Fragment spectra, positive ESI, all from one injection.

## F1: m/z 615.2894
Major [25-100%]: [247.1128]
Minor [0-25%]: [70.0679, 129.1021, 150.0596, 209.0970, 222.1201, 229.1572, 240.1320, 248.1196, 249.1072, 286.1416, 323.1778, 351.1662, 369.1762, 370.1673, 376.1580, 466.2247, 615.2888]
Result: Fragments: 222.1201 C6H16N5O4+, 150.0596 C5H12NO2S+, 129.1021 C6H13N2O+. C26H43N6O9S+; most likely C26H42N6O9S as [M+H]+. No structure assigned. Confidence 0.94. Retention time: 2.0 min.
Possible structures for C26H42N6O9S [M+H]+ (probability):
22% CSCCC(NC(=O)C1CCCN1C(=O)C(CCC(=O)O)NC(=O)C(CCCCN)NC(=O)C1CCC(=O)N1)C(=O)O (in silico)
78% not listed

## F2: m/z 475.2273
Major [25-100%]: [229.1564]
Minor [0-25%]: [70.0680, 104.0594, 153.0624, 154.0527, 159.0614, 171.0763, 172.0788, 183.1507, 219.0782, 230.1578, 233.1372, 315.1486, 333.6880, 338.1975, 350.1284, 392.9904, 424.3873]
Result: C20H35N4O7S+; most likely C20H34N4O7S as [M+H]+. No structure assigned. Confidence 0.94. Retention time: 2.4 min.
Possible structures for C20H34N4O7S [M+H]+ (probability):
9% CCC(C)C(NC(=O)C1CCCN1C(=O)C(CCSC)NC(=O)C(N)CC(=O)O)C(=O)O (in silico)
3% CSCCC(NC(=O)C(N)CC(=O)O)C(=O)N1CCCC1C(=O)NC(CC(C)C)C(=O)O (in silico)
88% not listed

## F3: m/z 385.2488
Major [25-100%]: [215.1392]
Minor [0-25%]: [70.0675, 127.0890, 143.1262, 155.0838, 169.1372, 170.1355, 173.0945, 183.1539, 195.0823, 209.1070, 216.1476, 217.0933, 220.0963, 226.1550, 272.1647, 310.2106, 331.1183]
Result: C18H33N4O5+; most likely C18H32N4O5 as [M+H]+. No structure assigned. Confidence 0.91. Retention time: 2.2 min.
Possible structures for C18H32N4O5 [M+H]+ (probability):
9% CC(C)CC(N)C(=O)NCC(=O)N1CCCC1C(=O)NC(C(=O)O)C(C)C (in silico)
7% CCC(C)C(N)C(=O)NCC(=O)N1CCCC1C(=O)NC(C(=O)O)C(C)C (in silico)
84% not listed

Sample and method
Organism or sample type: Pseudomonas aeruginosa
MS platform: microTOF LC
Strain: PA14
Genotype: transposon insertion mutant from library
Extract: ethyl acetate/methanol
Data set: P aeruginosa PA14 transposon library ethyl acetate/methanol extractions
